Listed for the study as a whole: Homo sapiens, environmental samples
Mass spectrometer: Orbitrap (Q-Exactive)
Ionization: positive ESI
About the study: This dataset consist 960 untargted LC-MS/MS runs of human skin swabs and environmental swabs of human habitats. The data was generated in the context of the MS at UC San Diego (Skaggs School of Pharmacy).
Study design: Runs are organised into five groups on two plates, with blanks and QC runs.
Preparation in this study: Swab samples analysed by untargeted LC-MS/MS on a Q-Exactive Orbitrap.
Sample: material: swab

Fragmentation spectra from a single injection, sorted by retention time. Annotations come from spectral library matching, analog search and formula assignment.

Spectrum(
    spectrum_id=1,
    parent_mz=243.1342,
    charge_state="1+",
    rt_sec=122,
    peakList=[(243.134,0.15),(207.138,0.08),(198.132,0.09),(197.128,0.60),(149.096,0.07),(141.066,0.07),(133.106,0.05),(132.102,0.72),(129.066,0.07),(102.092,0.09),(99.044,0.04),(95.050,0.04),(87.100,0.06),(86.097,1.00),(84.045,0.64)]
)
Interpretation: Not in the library, but it fragments like Pyroglutamylvaline (CC(C)C(NC(=O)C1CCC(=O)N1)C(=O)O) offset by +14.0157 = +CH2. That gives C11H18N2O4 ([M+H]+). Treat the relationship as a lead only.
Peak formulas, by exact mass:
  243.134: precursor
  197.128: C10H17N2O2+
  132.102: C6H14NO2+
  129.066: C5H9N2O2+
  86.097: C5H12N+
  84.045: C4H6NO+

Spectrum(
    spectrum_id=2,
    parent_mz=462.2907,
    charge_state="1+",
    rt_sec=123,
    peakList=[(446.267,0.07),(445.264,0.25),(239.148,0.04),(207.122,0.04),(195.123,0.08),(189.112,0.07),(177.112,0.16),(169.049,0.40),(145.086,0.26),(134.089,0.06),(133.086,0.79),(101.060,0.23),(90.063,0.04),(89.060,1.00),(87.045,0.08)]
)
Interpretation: Likely formula C19H40O11 ([M+NH4]+, ion C19H44NO11+). Likely class: Glycerolipids. Estimated probability 0.98.
Peak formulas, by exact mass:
  445.264: C19H41O11+
  239.148: C10H23O6+
  207.122: C9H19O5+
  195.123: C8H19O5+
  189.112: C9H17O4+
  177.112: C8H17O4+
  169.049: C8H9O4+
  145.086: C7H13O3+
  133.086: C6H13O3+
  101.060: C5H9O2+
  89.060: C4H9O2+
  87.045: C4H7O2+

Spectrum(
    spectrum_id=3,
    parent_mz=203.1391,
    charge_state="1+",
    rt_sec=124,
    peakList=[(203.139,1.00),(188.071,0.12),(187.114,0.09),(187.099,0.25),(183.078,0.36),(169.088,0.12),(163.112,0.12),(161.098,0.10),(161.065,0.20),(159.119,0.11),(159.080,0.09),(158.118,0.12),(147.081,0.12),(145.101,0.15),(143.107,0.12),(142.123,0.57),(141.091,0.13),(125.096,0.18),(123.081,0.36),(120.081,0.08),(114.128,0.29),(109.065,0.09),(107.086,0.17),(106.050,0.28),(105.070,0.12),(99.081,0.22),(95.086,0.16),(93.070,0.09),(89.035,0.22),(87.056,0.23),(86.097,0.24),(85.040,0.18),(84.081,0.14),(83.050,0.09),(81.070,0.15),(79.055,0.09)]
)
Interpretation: The ion is C9H19N2O3+. Estimated probability 0.99.
Peak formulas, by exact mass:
  203.139: precursor
  158.118: C8H16NO2+
  143.107: C8H15O2+
  142.123: C8H16NO+
  141.091: C8H13O2+
  120.081: C8H10N+
  114.128: C7H16N+
  109.065: C7H9O+
  107.086: C8H11+
  106.050: C3H8NO3+
  105.070: C8H9+
  99.081: C6H11O+
  95.086: C7H11+
  93.070: C7H9+
  89.035: C2H5N2O2+
  87.056: C3H7N2O+
  86.097: C5H12N+
  85.040: C3H5N2O+
  84.081: C5H10N+
  83.050: C5H7O+
  81.070: C6H9+
  79.055: C6H7+

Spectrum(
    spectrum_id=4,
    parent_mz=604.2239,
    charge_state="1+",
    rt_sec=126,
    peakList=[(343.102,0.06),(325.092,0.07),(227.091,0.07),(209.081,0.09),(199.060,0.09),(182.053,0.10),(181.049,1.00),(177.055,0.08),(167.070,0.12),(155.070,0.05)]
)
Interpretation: Likely formula C26H34O15 ([M+NH4]+, ion C26H38NO15+). Likely class: Tannins. Estimated probability 1.00.
Peak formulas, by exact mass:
  343.102: C15H19O9+
  325.092: C15H17O8+
  227.091: C11H15O5+
  209.081: C11H13O4+
  199.060: C9H11O5+
  181.049: C9H9O4+
  177.055: C10H9O3+
  167.070: C9H11O3+
  155.070: C8H11O3+
Chance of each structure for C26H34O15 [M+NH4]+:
  45% COc1cc(C(=O)OCC2OC(OC(CO)C(O)c3cc(OC)c(O)c(OC)c3)C(O)C(O)C2O)cc(OC)c1O
  10% COc1cc(C(=O)OCC2OC(Oc3c(OC)cc(C(O)C(O)CO)cc3OC)C(O)C(O)C2O)cc(OC)c1O (in silico)
  45% not listed

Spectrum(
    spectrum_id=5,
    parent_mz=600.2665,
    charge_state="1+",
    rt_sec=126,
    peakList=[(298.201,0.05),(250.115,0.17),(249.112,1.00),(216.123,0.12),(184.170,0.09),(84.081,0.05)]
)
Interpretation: C28H38O13, [M+NH4]+: Lyoniresinol 9'-glucoside or an isomer (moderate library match). C(O)C1OC(OCC2C(CO)Cc3cc(OC)c(O)c(OC)c3C2c2cc(OC)c(O)c(OC)c2)C(O)C(O)C1O The isomer COc1cc(C2c3cc(OC)c(OC4OC(CO)C(O)C(O)C4O)c(OC)c3CC(CO)C2CO)cc(OC)c1O fits about as well. Class: Lignans, neolignans and related compounds / Lignan glycosides.
Peak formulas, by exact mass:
  249.112: C14H17O4+

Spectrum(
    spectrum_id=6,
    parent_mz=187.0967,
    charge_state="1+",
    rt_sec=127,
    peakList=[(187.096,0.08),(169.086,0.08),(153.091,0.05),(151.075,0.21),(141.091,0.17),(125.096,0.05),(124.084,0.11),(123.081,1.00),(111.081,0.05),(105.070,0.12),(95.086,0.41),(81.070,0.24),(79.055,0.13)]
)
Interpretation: The ion is C9H15O4+. Possibly formed in the source. Estimated probability 1.00.
Peak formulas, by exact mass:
  187.096: precursor
  169.086: C9H13O3+
  151.075: C9H11O2+
  141.091: C8H13O2+
  111.081: C7H11O+
  105.070: C8H9+
  95.086: C7H11+
  81.070: C6H9+
  79.055: C6H7+

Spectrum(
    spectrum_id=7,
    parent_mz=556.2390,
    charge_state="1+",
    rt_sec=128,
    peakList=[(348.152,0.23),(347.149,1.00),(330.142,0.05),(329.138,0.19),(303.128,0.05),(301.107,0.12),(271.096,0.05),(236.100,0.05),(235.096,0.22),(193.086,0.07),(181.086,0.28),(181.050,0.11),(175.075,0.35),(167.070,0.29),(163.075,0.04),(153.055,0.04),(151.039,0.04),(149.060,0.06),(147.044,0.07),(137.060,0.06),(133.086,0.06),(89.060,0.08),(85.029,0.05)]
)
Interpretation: Likely formula C26H34O12 ([M+NH4]+, ion C26H38NO12+). Likely class: 2-arylbenzofuran flavonoids. Estimated probability 0.98.
Peak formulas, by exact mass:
  347.149: C19H23O6+
  329.138: C19H21O5+
  303.128: C10H23O10+
  301.107: C17H17O5+
  271.096: C16H15O4+
  235.096: C13H15O4+
  193.086: C11H13O3+
  181.086: C10H13O3+
  181.050: C9H9O4+
  175.075: C11H11O2+
  167.070: C9H11O3+
  163.075: C10H11O2+
  153.055: C8H9O3+
  151.039: C8H7O3+
  149.060: C9H9O2+
  147.044: C9H7O2+
  137.060: C8H9O2+
  133.086: C6H13O3+
  89.060: C4H9O2+
  85.029: C4H5O2+

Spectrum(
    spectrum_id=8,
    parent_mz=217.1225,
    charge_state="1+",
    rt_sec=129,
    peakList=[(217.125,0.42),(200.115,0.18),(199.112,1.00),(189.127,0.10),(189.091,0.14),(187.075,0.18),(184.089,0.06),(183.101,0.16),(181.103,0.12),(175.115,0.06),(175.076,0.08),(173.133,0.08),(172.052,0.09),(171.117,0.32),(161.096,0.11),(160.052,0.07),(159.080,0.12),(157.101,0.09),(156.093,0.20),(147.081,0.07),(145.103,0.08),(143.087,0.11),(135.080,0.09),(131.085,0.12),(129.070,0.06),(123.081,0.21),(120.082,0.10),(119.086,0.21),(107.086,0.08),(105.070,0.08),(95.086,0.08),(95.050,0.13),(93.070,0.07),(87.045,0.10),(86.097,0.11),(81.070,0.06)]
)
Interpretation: Formula only (level 4): ion C14H17O2+; adduct uncertain.
Peak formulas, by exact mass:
  199.112: C14H15O+
  189.127: C13H17O+
  189.091: C12H13O2+
  187.075: C12H11O2+
  175.076: C11H11O2+
  173.133: C13H17+
  171.117: C13H15+
  161.096: C11H13O+
  159.080: C11H11O+
  157.101: C12H13+
  156.093: C12H12+•
  147.081: C10H11O+
  131.085: C10H11+
  129.070: C10H9+
  119.086: C9H11+
  107.086: C8H11+
  105.070: C8H9+
  95.086: C7H11+
  95.050: C6H7O+
  93.070: C7H9+
  87.045: C4H7O2+
  81.070: C6H9+

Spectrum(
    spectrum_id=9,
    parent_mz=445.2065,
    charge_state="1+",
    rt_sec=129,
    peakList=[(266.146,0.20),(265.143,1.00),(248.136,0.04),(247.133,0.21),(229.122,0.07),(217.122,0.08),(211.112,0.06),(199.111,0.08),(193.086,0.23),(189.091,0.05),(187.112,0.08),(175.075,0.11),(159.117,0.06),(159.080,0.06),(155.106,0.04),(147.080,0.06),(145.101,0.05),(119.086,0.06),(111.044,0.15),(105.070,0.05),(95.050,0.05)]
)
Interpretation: C21H32O10, [M+H]+, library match (level 2). SMILES CC(C=CC1(O)C2(C)COC1(C)CC(OC1OC(CO)C(O)C(O)C1O)C2)=CC(=O)O Isomers are not excluded. Belongs to Lipids and lipid-like molecules / Prenol lipids.
Peak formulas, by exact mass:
  265.143: C15H21O4+
  247.133: C15H19O3+
  229.122: C15H17O2+
  217.122: C14H17O2+
  211.112: C15H15O+
  199.111: C14H15O+
  193.086: C11H13O3+
  189.091: C12H13O2+
  187.112: C13H15O+
  175.075: C11H11O2+
  159.117: C12H15+
  159.080: C11H11O+
  147.080: C10H11O+
  145.101: C11H13+
  119.086: C9H11+
  111.044: C6H7O2+
  105.070: C8H9+
  95.050: C6H7O+

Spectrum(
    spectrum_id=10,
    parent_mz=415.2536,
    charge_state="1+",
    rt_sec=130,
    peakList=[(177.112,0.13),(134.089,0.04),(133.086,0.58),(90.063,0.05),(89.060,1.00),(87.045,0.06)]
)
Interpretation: [M+H]+ of C18H38O10. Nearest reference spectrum Nonaethylene glycol, OCCOCCOCCOCCOCCOCCOCCOCCOCCO; the fit is partial, so an isomer is as likely. Belongs to Organic oxygen compounds / Organooxygen compounds.
Peak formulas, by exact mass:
  177.112: C8H17O4+
  133.086: C6H13O3+
  89.060: C4H9O2+
  87.045: C4H7O2+

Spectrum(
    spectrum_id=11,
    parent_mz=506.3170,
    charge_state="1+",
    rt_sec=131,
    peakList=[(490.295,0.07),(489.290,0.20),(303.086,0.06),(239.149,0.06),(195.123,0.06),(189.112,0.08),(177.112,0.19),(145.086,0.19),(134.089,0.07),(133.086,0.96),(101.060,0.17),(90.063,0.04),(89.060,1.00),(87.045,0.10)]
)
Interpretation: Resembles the [M+NH4]+ spectrum of undecaethylene glycol (OCCOCCOCCOCCOCCOCCOCCOCCOCCOCCOCCO, m/z 520.3328); the precursor differs by -CH2. Ion C21H48NO12+, neutral C21H44O12. The formula is firmer than the structure.
Peak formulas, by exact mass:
  489.290: C21H45O12+
  177.112: C8H17O4+
  133.086: C6H13O3+
  89.060: C4H9O2+
  87.045: C4H7O2+

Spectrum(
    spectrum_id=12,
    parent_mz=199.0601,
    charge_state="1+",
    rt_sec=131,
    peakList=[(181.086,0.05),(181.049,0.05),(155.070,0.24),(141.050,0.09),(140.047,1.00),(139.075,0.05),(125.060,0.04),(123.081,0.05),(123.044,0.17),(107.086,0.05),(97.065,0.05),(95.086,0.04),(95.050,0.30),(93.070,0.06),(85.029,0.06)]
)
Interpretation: Formula C9H10O5, ion [M+H]+. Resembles Syringic acid (COc1cc(C(=O)O)cc(OC)c1O) but not peak for peak; possibly an isomer. Belongs to Benzenoids / Benzene and substituted derivatives.
Peak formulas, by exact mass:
  181.049: C9H9O4+
  155.070: C8H11O3+
  140.047: C7H8O3+•
  123.044: C7H7O2+
  97.065: C6H9O+
  95.050: C6H7O+
